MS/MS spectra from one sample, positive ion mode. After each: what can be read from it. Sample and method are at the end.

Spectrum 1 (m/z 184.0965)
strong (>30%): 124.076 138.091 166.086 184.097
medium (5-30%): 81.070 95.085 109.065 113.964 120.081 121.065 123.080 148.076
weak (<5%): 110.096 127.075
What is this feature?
Main product ions: 166.086 C9H12NO2+, 138.091 C8H12NO+. Composition C9H14NO3+; not identified further. (p = 1.00). RT = 2.8 min

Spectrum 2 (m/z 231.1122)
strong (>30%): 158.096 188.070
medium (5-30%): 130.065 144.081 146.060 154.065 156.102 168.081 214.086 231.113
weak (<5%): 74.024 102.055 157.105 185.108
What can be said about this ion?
Peaks explained: 188.070 C11H10NO2+, 158.096 C11H12N+. C13H14N2O2, seen as [M+H]+. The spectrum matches Tetrahydroharman-3-carboxylic acid, CC1NC(C(=O)O)Cc2c1[nH]c1ccccc21 (MSI level 2). Class: Harmala alkaloids. RT = 3.1 min

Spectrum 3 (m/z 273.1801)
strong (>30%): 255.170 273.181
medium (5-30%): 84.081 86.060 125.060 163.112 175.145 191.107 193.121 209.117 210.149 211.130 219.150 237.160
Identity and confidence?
Main product ions: 255.170 C13H23N2O3+, 237.160 C13H21N2O2+, 125.060 C7H9O2+, 84.081 C5H10N+. Tentative composition C13H25N2O4+. (p = 0.55). RT = 3.1 min

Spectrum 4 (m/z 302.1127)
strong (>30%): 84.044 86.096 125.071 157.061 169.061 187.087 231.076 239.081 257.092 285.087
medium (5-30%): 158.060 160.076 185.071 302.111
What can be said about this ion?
Fragments: 285.087 C15H13N2O4+, 239.081 C14H11N2O2+. Composition C15H16N3O4+; not identified further. (p = 0.99). RT = 2.8 min

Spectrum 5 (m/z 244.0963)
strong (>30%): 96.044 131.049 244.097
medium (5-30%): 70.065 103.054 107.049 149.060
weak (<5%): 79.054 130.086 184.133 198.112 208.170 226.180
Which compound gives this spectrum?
Composition C14H14NO3+; not identified further. Likely class: Phenylpropanoic acids. (p = 0.94). RT = 3.1 min.
Possible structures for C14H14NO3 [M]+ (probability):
- 2-(3-hydroxypyridin-1-ium-1-yl)-3-phenylpropanoate, O=C(O)C(Cc1ccccc1)[n+]1cccc(O)c1 0.30
- other 0.70

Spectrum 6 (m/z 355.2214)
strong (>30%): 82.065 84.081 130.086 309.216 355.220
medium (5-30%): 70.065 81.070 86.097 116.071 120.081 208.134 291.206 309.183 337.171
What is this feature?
Tentative composition C18H31N2O5+. This ion alone may not settle the call. (p = 0.81). RT = 3.3 min

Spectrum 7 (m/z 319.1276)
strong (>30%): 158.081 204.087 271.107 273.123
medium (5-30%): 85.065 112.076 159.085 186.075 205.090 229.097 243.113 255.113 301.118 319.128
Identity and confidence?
Tentative composition C16H19N2O5+. This ion alone may not settle the call. (p = 0.79). RT = 3.2 min

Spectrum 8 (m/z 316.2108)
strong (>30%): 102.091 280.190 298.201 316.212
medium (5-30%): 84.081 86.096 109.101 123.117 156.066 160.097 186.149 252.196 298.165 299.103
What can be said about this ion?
Fragments: 298.201 C16H28NO4+, 102.091 C5H12NO+. Ion C16H30NO5+, likely [M+H]+ of C16H29NO5; structure open. (p = 0.82). RT = 3.0 min

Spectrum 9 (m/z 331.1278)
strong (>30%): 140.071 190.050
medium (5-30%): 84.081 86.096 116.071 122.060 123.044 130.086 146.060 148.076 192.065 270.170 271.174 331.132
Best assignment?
Assigned ions: 190.050 C10H8NO3+, 146.060 C9H8NO+, 140.071 C7H10NO2+, 122.060 C7H8NO+. Tentative composition C17H19N2O5+. (p = 0.50). RT = 2.8 min

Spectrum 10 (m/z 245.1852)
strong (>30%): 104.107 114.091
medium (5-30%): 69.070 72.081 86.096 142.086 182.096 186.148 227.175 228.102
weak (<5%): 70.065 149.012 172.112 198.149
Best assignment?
Fragment formulas: 227.175 C12H23N2O2+, 114.091 C6H12NO+, 104.107 C5H14NO+, 72.081 C4H10N+. Ion C12H25N2O3+, likely [M+H]+ of C12H24N2O3; structure open. Likely class: Carboxylic acids and derivatives. (p = 0.98). RT = 3.2 min

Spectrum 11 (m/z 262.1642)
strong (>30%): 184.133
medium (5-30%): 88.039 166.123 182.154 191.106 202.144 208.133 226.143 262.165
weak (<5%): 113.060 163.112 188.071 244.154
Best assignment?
Assigned ions: 226.143 C12H20NO3+, 208.133 C12H18NO2+, 202.144 C10H20NO3+, 184.133 C10H18NO2+, 182.154 C11H20NO+, 88.039 C3H6NO2+. Composition C12H24NO5+; not identified further. (p = 1.00). RT = 2.9 min

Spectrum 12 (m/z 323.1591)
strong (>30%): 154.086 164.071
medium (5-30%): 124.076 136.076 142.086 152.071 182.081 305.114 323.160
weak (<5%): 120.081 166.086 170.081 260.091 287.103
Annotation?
Peaks explained: 164.071 C9H10NO2+, 154.086 C8H12NO2+. Composition C16H23N2O5+; not identified further. (p = 0.95). RT = 2.9 min

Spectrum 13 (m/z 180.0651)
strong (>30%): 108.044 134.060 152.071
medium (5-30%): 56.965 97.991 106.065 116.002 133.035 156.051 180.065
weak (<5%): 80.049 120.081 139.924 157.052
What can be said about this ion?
Fragment formulas: 152.071 C8H10NO2+, 134.060 C8H8NO+, 108.044 C6H6NO+, 106.065 C7H8N+. Composition C9H10NO3+; not identified further. (p = 0.93). RT = 2.9 min

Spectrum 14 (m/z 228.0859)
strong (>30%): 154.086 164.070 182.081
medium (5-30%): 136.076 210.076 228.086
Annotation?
Peaks explained: 182.081 C9H12NO3+, 164.070 C9H10NO2+. Composition C10H14NO5+; not identified further. (p = 1.00). RT = 2.9 min

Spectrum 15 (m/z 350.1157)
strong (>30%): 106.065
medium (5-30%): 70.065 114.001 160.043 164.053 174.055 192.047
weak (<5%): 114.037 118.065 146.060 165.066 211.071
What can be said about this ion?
Peaks explained: 192.047 C10H10NOS+, 106.065 C7H8N+. Putatively Ampicillin (C16H19N3O4S, [M+H]+): CC1(C)SC2C(N=C(O)C(N)c3ccccc3)C(=O)N2C1C(=O)O. Compound class: Lactams. RT = 2.9 min

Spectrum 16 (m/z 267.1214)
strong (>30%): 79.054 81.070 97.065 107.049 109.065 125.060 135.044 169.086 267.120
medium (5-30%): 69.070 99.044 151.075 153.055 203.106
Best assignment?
Not annotated. RT = 3.2 min

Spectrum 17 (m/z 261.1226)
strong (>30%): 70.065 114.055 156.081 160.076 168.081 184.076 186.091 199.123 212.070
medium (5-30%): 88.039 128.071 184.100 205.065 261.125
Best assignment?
Fragment formulas: 168.081 C12H10N+, 160.076 C10H10NO+, 70.065 C4H8N+. Precursor ion composition C14H17N2O3+; no structure assigned. RT = 3.2 min

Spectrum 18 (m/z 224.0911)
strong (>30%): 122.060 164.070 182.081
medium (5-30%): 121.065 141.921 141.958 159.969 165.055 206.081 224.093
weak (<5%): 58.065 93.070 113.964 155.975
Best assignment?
Main product ions: 182.081 C9H12NO3+, 164.070 C9H10NO2+. Ion C11H14NO4+, likely [M+H]+ of C11H13NO4; structure open. Likely class: Phenylpropanoic acids. (p = 0.95). RT = 3.2 min.
Possible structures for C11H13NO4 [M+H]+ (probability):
- 3-(3-acetamido-4-hydroxyphenyl)propanoic acid, CC(=O)Nc1cc(CCC(=O)O)ccc1O 0.26
- other 0.74

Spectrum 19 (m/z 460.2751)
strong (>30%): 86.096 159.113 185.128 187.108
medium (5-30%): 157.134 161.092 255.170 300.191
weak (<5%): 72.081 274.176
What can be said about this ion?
Assigned ions: 187.108 C8H15N2O3+, 185.128 C9H17N2O2+, 161.092 C6H13N2O3+, 159.113 C7H15N2O2+, 157.134 C8H17N2O+, 86.096 C5H12N+. Ion C20H38N5O7+, likely [M+H]+ of C20H37N5O7; structure open. Likely class: Carboxylic acids and derivatives. (p = 0.96). RT = 2.8 min.
Possible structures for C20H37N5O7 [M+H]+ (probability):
- CCC(C)C(NC(=O)C(NC(=O)C(N)CO)C(C)C)C(=O)NC(C)C(=O)NC(C)C(=O)O (in silico) 0.11
- other 0.89

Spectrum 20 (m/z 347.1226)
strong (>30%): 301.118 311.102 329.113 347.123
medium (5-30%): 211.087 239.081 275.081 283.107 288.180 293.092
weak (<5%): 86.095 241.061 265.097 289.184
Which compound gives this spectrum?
Fragments: 329.113 C17H17N2O5+, 311.102 C17H15N2O4+, 301.118 C16H17N2O4+, 293.092 C17H13N2O3+, 239.081 C14H11N2O2+, 211.087 C13H11N2O+. Ion C17H19N2O6+, likely [M+H]+ of C17H18N2O6; structure open. Likely class: Harmala alkaloids. (p = 0.98). RT = 2.9 min.
Possible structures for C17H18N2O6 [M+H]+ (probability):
- O=C(O)c1cc2c([nH]c3ccccc32)c(C(O)CC(O)C(O)CO)n1 (in silico) 0.13
- O=C(O)C(O)CC(O)C(O)C(O)c1nccc2c1[nH]c1ccccc12 (in silico) 0.04
- other 0.83

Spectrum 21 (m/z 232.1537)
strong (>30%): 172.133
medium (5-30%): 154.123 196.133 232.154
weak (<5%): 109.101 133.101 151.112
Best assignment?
Main product ions: 196.133 C11H18NO2+, 172.133 C9H18NO2+, 154.123 C9H16NO+. Composition C11H22NO4+; not identified further. (p = 1.00). RT = 2.9 min

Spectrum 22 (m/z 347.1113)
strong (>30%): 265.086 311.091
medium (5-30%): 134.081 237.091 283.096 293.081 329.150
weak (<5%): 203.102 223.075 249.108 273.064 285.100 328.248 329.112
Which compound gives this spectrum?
Main product ions: 311.091 C18H15O5+, 283.096 C17H15O4+, 265.086 C17H13O3+, 237.091 C16H13O2+. Ion C18H19O7+, likely [M+H]+ of C18H18O7; structure open. (p = 0.91). RT = 3.3 min.
Possible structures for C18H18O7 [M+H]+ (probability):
- Icacenone, O=C1CC2C(CC3OC(=O)C4C3C23COC4(O)C(O)C3)c2occc21 0.10
- O=C1OCC(C(O)c2ccc(O)c(O)c2)C1Cc1ccc(O)c(O)c1 0.06
- O=C(O)CCCC1=C(CCCC(=O)O)C(=O)c2c(O)cccc2C1=O 0.03
- other 0.81

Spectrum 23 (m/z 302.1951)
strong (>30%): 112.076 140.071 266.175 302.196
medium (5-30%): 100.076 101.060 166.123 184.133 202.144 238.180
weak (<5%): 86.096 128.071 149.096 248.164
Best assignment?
Fragments: 266.175 C15H24NO3+, 140.071 C7H10NO2+, 112.076 C6H10NO+. Ion C15H28NO5+, likely [M+H]+ of C15H27NO5; structure open. (p = 0.91). RT = 3.1 min

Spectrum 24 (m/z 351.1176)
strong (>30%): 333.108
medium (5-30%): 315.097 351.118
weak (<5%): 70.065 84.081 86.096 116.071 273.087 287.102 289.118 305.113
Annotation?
Peaks explained: 333.108 C16H17N2O6+, 315.097 C16H15N2O5+, 287.102 C15H15N2O4+. Composition C16H19N2O7+; not identified further. (p = 0.99). RT = 2.8 min

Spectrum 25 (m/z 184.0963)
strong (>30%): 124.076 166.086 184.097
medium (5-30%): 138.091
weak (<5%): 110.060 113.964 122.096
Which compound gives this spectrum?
Main product ions: 166.086 C9H12NO2+, 124.076 C7H10NO+. Ion C9H14NO3+, likely [M+H]+ of C9H13NO3; structure open. (p = 0.92). RT = 3.3 min.
Possible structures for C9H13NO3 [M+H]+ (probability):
- CC1(C)OC(=O)C2C(=O)NCCC21 0.07
- O=C(O)CC12CCCN1C(=O)CC2 (in silico) 0.04
- other 0.89

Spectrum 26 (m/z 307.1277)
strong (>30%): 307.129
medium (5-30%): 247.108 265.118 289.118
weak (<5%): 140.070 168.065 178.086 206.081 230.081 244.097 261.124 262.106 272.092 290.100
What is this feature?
Fragments: 289.118 C15H17N2O4+, 265.118 C13H17N2O4+. Ion C15H19N2O5+, likely [M+H]+ of C15H18N2O5; structure open. (p = 0.90). RT = 3.2 min

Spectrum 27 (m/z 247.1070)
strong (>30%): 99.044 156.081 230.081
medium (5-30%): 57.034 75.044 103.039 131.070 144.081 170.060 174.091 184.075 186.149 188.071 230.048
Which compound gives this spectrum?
Ion C13H15N2O3+, likely [M+H]+ of C13H14N2O3; structure open. (p = 0.82). RT = 2.9 min.
Possible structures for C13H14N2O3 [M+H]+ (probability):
- CC(=O)C(=O)NCCc1c[nH]c2ccc(O)cc12 (in silico) 0.08
- N-Acetyltryptophan, CC(=O)NC(Cc1c[nH]c2ccccc12)C(=O)O 0.04
- O=CN(CCc1c[nH]c2ccccc12)C(=O)CO (in silico) 0.03
- other 0.85

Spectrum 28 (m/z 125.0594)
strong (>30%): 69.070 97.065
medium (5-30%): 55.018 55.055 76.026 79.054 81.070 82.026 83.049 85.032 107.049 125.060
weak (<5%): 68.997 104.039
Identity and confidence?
Composition C7H9O2+; not identified further. (p = 1.00). RT = 3.0 min

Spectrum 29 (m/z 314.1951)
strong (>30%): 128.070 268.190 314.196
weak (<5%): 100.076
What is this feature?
Assigned ions: 268.190 C15H26NO3+, 128.070 C6H10NO2+. Ion C16H28NO5+, likely [M+H]+ of C16H27NO5; structure open. (p = 0.72). RT = 3.3 min

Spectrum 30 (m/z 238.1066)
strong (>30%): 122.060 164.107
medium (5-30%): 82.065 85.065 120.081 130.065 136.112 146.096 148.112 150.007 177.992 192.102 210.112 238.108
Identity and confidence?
Fragment formulas: 192.102 C11H14NO2+, 164.107 C10H14NO+, 148.112 C10H14N+, 122.060 C7H8NO+. Composition C12H16NO4+; not identified further. (p = 0.99). RT = 3.1 min.
Possible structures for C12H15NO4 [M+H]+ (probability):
- Cc1ccc(C=O)n1CCCCC(=O)C(=O)O (in silico) 0.09
- CC1OC(=O)C(n2c(C=O)ccc2CO)C1C 0.03
- other 0.88

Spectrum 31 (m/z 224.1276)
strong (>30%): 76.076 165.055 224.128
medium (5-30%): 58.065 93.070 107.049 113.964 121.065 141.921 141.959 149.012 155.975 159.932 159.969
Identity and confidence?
Fragments: 165.055 C9H9O3+, 76.076 C3H10NO+. Composition C12H18NO3+; not identified further. (p = 0.99). RT = 3.1 min

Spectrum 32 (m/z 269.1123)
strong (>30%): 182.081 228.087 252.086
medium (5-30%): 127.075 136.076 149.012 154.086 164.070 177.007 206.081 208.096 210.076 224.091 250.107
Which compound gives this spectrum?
Main product ions: 252.086 C12H14NO5+, 228.087 C10H14NO5+, 182.081 C9H12NO3+. Composition C12H17N2O5+; not identified further. (p = 0.99). RT = 2.9 min

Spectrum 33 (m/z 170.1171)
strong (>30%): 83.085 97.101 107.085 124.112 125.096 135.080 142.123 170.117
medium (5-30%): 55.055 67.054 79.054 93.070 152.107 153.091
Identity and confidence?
Fragments: 135.080 C9H11O+, 125.096 C8H13O+, 124.112 C8H14N+, 107.085 C8H11+, 97.101 C7H13+, 83.085 C6H11+. Composition C9H16NO2+; not identified further. (p = 1.00). RT = 3.3 min

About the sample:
Organism: Gorilla gorilla
Instrument: Q Exactive
Study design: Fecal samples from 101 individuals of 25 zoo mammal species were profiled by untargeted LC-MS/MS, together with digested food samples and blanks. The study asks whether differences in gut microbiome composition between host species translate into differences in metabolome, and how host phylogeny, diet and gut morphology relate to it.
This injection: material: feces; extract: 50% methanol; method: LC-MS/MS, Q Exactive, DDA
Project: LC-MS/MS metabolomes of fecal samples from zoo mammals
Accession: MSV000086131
